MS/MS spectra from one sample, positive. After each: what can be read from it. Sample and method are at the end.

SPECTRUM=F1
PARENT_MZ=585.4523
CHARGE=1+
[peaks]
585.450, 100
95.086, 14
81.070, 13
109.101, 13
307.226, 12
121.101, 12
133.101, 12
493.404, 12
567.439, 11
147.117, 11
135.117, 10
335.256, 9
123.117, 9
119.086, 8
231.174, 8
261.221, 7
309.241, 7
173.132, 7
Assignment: Composition C37H61O5+; not identified further. tR 5.9 min.
Peaks:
81.070 C6H9+
95.086 C7H11+
109.101 C8H13+
119.086 C9H11+
121.101 C9H13+
123.117 C9H15+
133.101 C10H13+
135.117 C10H15+
147.117 C11H15+
173.132 C13H17+
231.174 C16H23O+
261.221 C18H29O+
307.226 C19H31O3+
493.404 C34H53O2+ loss of C3H8O3
567.439 C37H59O4+ loss of H2O
585.450 precursor

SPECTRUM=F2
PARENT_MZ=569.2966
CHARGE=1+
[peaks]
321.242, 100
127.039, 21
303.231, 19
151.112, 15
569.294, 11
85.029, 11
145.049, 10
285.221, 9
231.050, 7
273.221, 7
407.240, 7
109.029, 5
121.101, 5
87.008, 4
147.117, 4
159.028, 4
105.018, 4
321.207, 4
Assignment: Likely formula C29H44O11 ([M+H]+, ion C29H45O11+). tR 5.9 min.
Peaks:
85.029 C4H5O2+
87.008 C3H3O3+
109.029 C6H5O2+
121.101 C9H13+
127.039 C6H7O3+
145.049 C6H9O4+
147.117 C11H15+
151.112 C10H15O+
231.050 C9H11O7+
273.221 C19H29O+
285.221 C20H29O+
303.231 C20H31O2+
321.242 C20H33O3+
569.294 precursor

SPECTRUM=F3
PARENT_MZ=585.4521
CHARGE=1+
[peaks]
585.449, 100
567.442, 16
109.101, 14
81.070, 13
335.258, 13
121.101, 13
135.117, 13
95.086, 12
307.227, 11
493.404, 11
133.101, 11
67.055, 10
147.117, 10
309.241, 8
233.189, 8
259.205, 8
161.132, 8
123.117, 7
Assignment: Composition C37H61O5+; not identified further. tR 5.9 min.
Peaks:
67.055 C5H7+
81.070 C6H9+
95.086 C7H11+
109.101 C8H13+
121.101 C9H13+
123.117 C9H15+
133.101 C10H13+
135.117 C10H15+
147.117 C11H15+
161.132 C12H17+
233.189 C16H25O+
259.205 C18H27O+
307.227 C19H31O3+
335.258 C21H35O3+
493.404 C34H53O2+ loss of C3H8O3
567.442 C37H59O4+ loss of H2O
585.449 precursor

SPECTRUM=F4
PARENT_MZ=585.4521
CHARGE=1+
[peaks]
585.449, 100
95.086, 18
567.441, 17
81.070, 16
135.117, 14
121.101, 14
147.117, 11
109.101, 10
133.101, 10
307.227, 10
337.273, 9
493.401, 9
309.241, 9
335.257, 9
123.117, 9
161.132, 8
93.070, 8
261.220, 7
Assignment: Composition C37H61O5+; not identified further. tR 5.9 min.
Peaks:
81.070 C6H9+
93.070 C7H9+
95.086 C7H11+
109.101 C8H13+
121.101 C9H13+
123.117 C9H15+
133.101 C10H13+
135.117 C10H15+
147.117 C11H15+
161.132 C12H17+
307.227 C19H31O3+
335.257 C21H35O3+
337.273 C21H37O3+
567.441 C37H59O4+ loss of H2O
585.449 precursor

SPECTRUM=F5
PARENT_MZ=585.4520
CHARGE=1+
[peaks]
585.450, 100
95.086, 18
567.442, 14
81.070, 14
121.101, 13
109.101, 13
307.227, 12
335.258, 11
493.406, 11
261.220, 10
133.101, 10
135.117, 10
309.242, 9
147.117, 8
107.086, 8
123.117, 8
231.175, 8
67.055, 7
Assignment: Composition C37H61O5+; not identified further. Likely class: Glycerolipids. tR 6.0 min.
Peaks:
67.055 C5H7+
81.070 C6H9+
95.086 C7H11+
107.086 C8H11+
109.101 C8H13+
121.101 C9H13+
123.117 C9H15+
133.101 C10H13+
135.117 C10H15+
147.117 C11H15+
231.175 C16H23O+
261.220 C18H29O+
307.227 C19H31O3+
309.242 C19H33O3+
335.258 C21H35O3+
493.406 C34H53O2+ loss of C3H8O3
567.442 C37H59O4+ loss of H2O
585.450 precursor

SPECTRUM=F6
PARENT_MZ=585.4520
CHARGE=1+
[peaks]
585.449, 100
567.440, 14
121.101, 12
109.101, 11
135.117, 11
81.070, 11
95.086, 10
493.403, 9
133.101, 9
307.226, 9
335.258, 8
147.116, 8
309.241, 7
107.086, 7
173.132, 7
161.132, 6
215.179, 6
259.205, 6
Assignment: Composition C37H61O5+; not identified further. Likely class: Glycerolipids. tR 6.0 min.
Peaks:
81.070 C6H9+
95.086 C7H11+
107.086 C8H11+
109.101 C8H13+
121.101 C9H13+
133.101 C10H13+
135.117 C10H15+
147.116 C11H15+
161.132 C12H17+
173.132 C13H17+
215.179 C16H23+
259.205 C18H27O+
307.226 C19H31O3+
309.241 C19H33O3+
335.258 C21H35O3+
493.403 C34H53O2+ loss of C3H8O3
567.440 C37H59O4+ loss of H2O
585.449 precursor

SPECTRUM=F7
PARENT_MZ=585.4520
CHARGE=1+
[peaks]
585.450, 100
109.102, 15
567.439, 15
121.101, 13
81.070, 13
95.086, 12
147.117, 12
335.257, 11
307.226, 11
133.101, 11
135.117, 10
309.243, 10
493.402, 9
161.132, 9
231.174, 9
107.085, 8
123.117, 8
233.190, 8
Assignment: Composition C37H61O5+; not identified further. tR 6.0 min.
Peaks:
81.070 C6H9+
95.086 C7H11+
107.085 C8H11+
109.102 C8H13+
121.101 C9H13+
123.117 C9H15+
133.101 C10H13+
135.117 C10H15+
147.117 C11H15+
161.132 C12H17+
231.174 C16H23O+
233.190 C16H25O+
307.226 C19H31O3+
309.243 C19H33O3+
335.257 C21H35O3+
493.402 C34H53O2+ loss of C3H8O3
567.439 C37H59O4+ loss of H2O
585.450 precursor

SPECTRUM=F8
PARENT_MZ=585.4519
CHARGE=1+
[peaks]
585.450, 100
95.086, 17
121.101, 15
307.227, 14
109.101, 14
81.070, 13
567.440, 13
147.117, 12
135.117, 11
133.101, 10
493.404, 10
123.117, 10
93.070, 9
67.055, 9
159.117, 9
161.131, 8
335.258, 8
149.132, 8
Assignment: Composition C37H61O5+; not identified further. tR 6.0 min.
Peaks:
67.055 C5H7+
81.070 C6H9+
93.070 C7H9+
95.086 C7H11+
109.101 C8H13+
121.101 C9H13+
123.117 C9H15+
133.101 C10H13+
135.117 C10H15+
147.117 C11H15+
149.132 C11H17+
159.117 C12H15+
307.227 C19H31O3+
335.258 C21H35O3+
493.404 C34H53O2+ loss of C3H8O3
567.440 C37H59O4+ loss of H2O
585.450 precursor

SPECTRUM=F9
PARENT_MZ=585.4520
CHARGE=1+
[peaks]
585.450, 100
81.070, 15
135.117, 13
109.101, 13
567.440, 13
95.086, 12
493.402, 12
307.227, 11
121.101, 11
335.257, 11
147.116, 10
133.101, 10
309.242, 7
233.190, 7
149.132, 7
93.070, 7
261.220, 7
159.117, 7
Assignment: Composition C37H61O5+; not identified further. tR 6.0 min.
Peaks:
81.070 C6H9+
93.070 C7H9+
95.086 C7H11+
109.101 C8H13+
121.101 C9H13+
133.101 C10H13+
135.117 C10H15+
147.116 C11H15+
149.132 C11H17+
159.117 C12H15+
233.190 C16H25O+
261.220 C18H29O+
307.227 C19H31O3+
309.242 C19H33O3+
493.402 C34H53O2+ loss of C3H8O3
567.440 C37H59O4+ loss of H2O
585.450 precursor

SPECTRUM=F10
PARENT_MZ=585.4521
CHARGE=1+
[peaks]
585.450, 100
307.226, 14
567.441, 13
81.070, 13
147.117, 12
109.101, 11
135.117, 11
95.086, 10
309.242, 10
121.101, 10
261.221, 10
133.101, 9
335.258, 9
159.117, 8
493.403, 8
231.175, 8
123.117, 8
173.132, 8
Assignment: Composition C37H61O5+; not identified further. tR 6.1 min.
Peaks:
81.070 C6H9+
95.086 C7H11+
109.101 C8H13+
121.101 C9H13+
123.117 C9H15+
133.101 C10H13+
135.117 C10H15+
147.117 C11H15+
159.117 C12H15+
173.132 C13H17+
231.175 C16H23O+
261.221 C18H29O+
307.226 C19H31O3+
309.242 C19H33O3+
335.258 C21H35O3+
493.403 C34H53O2+ loss of C3H8O3
567.441 C37H59O4+ loss of H2O
585.450 precursor

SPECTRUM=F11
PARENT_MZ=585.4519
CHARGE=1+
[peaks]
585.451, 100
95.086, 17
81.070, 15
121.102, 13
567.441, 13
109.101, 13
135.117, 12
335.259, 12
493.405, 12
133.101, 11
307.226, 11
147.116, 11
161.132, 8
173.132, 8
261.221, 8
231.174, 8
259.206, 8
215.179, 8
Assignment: Composition C37H61O5+; not identified further. tR 6.1 min.
Peaks:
81.070 C6H9+
95.086 C7H11+
109.101 C8H13+
121.102 C9H13+
133.101 C10H13+
135.117 C10H15+
147.116 C11H15+
161.132 C12H17+
173.132 C13H17+
215.179 C16H23+
231.174 C16H23O+
259.206 C18H27O+
261.221 C18H29O+
307.226 C19H31O3+
335.259 C21H35O3+
493.405 C34H53O2+ loss of C3H8O3
567.441 C37H59O4+ loss of H2O
585.451 precursor

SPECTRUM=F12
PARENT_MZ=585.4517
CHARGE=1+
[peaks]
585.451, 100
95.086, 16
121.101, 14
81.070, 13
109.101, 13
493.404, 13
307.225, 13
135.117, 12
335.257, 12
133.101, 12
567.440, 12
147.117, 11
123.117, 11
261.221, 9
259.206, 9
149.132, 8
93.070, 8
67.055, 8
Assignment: Composition C37H61O5+; not identified further. tR 6.2 min.
Peaks:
67.055 C5H7+
81.070 C6H9+
93.070 C7H9+
95.086 C7H11+
109.101 C8H13+
121.101 C9H13+
123.117 C9H15+
133.101 C10H13+
135.117 C10H15+
147.117 C11H15+
149.132 C11H17+
259.206 C18H27O+
261.221 C18H29O+
307.225 C19H31O3+
335.257 C21H35O3+
493.404 C34H53O2+ loss of C3H8O3
567.440 C37H59O4+ loss of H2O
585.451 precursor

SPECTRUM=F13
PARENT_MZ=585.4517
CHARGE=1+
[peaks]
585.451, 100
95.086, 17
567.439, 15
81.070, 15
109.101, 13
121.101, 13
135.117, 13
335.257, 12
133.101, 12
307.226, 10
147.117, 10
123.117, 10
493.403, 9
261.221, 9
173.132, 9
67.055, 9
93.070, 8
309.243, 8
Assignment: Composition C37H61O5+; not identified further. tR 6.2 min.
Peaks:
67.055 C5H7+
81.070 C6H9+
93.070 C7H9+
95.086 C7H11+
109.101 C8H13+
121.101 C9H13+
123.117 C9H15+
133.101 C10H13+
135.117 C10H15+
147.117 C11H15+
173.132 C13H17+
261.221 C18H29O+
307.226 C19H31O3+
309.243 C19H33O3+
335.257 C21H35O3+
493.403 C34H53O2+ loss of C3H8O3
567.439 C37H59O4+ loss of H2O
585.451 precursor

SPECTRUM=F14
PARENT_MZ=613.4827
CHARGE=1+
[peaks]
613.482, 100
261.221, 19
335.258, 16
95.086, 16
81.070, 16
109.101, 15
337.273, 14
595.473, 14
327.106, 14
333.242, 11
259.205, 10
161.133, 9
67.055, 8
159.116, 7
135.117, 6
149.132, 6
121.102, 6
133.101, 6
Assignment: Likely formula C39H64O5 ([M+H]+, ion C39H65O5+). Likely class: Glycerolipids. tR 6.2 min.
Peaks:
67.055 C5H7+
81.070 C6H9+
95.086 C7H11+
109.101 C8H13+
121.102 C9H13+
133.101 C10H13+
135.117 C10H15+
149.132 C11H17+
159.116 C12H15+
161.133 C12H17+
259.205 C18H27O+
261.221 C18H29O+
333.242 C21H33O3+
335.258 C21H35O3+
337.273 C21H37O3+
595.473 C39H63O4+ loss of H2O
613.482 precursor

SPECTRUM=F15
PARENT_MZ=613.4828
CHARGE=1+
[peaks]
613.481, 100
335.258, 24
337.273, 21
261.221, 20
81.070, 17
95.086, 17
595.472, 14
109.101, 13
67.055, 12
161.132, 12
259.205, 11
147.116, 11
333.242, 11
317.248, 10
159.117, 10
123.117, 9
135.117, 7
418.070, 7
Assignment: Likely formula C39H64O5 ([M+H]+, ion C39H65O5+). Likely class: Glycerolipids. tR 6.3 min.
Peaks:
67.055 C5H7+
81.070 C6H9+
95.086 C7H11+
109.101 C8H13+
123.117 C9H15+
135.117 C10H15+
147.116 C11H15+
159.117 C12H15+
161.132 C12H17+
259.205 C18H27O+
261.221 C18H29O+
317.248 C21H33O2+
333.242 C21H33O3+
335.258 C21H35O3+
337.273 C21H37O3+
595.472 C39H63O4+ loss of H2O
613.481 precursor

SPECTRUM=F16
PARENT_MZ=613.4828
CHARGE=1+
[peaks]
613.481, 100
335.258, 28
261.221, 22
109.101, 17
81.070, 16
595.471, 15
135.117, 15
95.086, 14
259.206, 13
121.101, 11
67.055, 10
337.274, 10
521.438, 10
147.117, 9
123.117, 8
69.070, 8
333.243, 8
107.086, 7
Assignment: Likely formula C39H64O5 ([M+H]+, ion C39H65O5+). Likely class: Glycerolipids. tR 6.3 min.
Peaks:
67.055 C5H7+
69.070 C5H9+
81.070 C6H9+
95.086 C7H11+
107.086 C8H11+
109.101 C8H13+
121.101 C9H13+
123.117 C9H15+
135.117 C10H15+
147.117 C11H15+
259.206 C18H27O+
261.221 C18H29O+
333.243 C21H33O3+
335.258 C21H35O3+
337.274 C21H37O3+
521.438 C36H57O2+ loss of C3H8O3
595.471 C39H63O4+ loss of H2O
613.481 precursor

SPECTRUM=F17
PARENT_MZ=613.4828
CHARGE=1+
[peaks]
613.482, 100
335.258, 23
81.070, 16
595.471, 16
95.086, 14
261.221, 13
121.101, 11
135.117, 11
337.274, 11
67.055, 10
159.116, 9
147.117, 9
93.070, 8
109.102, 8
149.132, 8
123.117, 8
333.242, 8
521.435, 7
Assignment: Likely formula C39H64O5 ([M+H]+, ion C39H65O5+). Likely class: Glycerolipids. tR 6.3 min.
Peaks:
67.055 C5H7+
81.070 C6H9+
93.070 C7H9+
95.086 C7H11+
109.102 C8H13+
121.101 C9H13+
123.117 C9H15+
135.117 C10H15+
147.117 C11H15+
149.132 C11H17+
159.116 C12H15+
261.221 C18H29O+
333.242 C21H33O3+
335.258 C21H35O3+
337.274 C21H37O3+
521.435 C36H57O2+ loss of C3H8O3
595.471 C39H63O4+ loss of H2O
613.482 precursor

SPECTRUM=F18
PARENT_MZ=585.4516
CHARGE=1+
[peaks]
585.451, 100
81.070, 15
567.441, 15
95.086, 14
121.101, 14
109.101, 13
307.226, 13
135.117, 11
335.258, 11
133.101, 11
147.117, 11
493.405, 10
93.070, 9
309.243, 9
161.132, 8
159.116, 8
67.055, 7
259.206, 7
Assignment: Composition C37H61O5+; not identified further. Likely class: Glycerolipids. tR 6.3 min.
Peaks:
67.055 C5H7+
81.070 C6H9+
93.070 C7H9+
95.086 C7H11+
109.101 C8H13+
121.101 C9H13+
133.101 C10H13+
135.117 C10H15+
147.117 C11H15+
159.116 C12H15+
161.132 C12H17+
259.206 C18H27O+
307.226 C19H31O3+
309.243 C19H33O3+
335.258 C21H35O3+
493.405 C34H53O2+ loss of C3H8O3
567.441 C37H59O4+ loss of H2O
585.451 precursor

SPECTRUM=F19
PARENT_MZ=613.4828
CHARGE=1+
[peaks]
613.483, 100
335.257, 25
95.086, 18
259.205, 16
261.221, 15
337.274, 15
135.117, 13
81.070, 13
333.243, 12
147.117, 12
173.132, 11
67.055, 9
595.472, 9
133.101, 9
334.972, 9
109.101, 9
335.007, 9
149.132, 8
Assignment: Likely formula C39H64O5 ([M+H]+, ion C39H65O5+). Likely class: Glycerolipids. tR 6.3 min.
Peaks:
67.055 C5H7+
81.070 C6H9+
95.086 C7H11+
109.101 C8H13+
133.101 C10H13+
135.117 C10H15+
147.117 C11H15+
149.132 C11H17+
173.132 C13H17+
259.205 C18H27O+
261.221 C18H29O+
333.243 C21H33O3+
335.257 C21H35O3+
337.274 C21H37O3+
595.472 C39H63O4+ loss of H2O
613.483 precursor

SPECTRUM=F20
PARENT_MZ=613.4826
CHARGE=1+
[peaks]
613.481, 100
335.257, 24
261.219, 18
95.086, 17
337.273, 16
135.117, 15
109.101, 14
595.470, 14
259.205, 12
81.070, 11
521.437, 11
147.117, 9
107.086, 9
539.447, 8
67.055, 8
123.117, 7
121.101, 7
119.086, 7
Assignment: Likely formula C39H64O5 ([M+H]+, ion C39H65O5+). Likely class: Glycerolipids. tR 6.4 min.
Peaks:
67.055 C5H7+
81.070 C6H9+
95.086 C7H11+
107.086 C8H11+
109.101 C8H13+
119.086 C9H11+
121.101 C9H13+
123.117 C9H15+
135.117 C10H15+
147.117 C11H15+
259.205 C18H27O+
335.257 C21H35O3+
337.273 C21H37O3+
521.437 C36H57O2+ loss of C3H8O3
539.447 C36H59O3+ loss of C3H6O2
595.470 C39H63O4+ loss of H2O
613.481 precursor

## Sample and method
Species: Dryopteris
MS platform: Orbitrap Fusion
Study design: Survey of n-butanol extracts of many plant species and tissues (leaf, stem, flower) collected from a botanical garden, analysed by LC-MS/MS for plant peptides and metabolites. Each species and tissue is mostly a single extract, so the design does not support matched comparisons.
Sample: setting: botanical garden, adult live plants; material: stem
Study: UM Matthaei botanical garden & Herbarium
